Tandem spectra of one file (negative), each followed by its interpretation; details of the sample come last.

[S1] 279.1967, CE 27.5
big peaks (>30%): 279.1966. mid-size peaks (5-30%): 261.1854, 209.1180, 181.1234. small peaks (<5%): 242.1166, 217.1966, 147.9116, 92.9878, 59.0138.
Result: The ion is C17H27O3-. Likely class: Fatty Acyls. Confidence 1.00.

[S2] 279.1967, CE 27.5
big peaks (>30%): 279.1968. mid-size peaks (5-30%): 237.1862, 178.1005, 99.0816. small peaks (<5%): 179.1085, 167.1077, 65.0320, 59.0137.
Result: The ion is C17H27O3-. Confidence 0.99.

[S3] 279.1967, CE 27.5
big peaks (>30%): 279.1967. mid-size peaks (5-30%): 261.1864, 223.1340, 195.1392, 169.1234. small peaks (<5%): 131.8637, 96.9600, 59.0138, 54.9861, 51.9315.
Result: The ion is C17H27O3-. Likely class: Fatty Acyls. Confidence 1.00.

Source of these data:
Organism listed for the study: Coptis chinensis
Mass spectrometer: Q Exactive
Project: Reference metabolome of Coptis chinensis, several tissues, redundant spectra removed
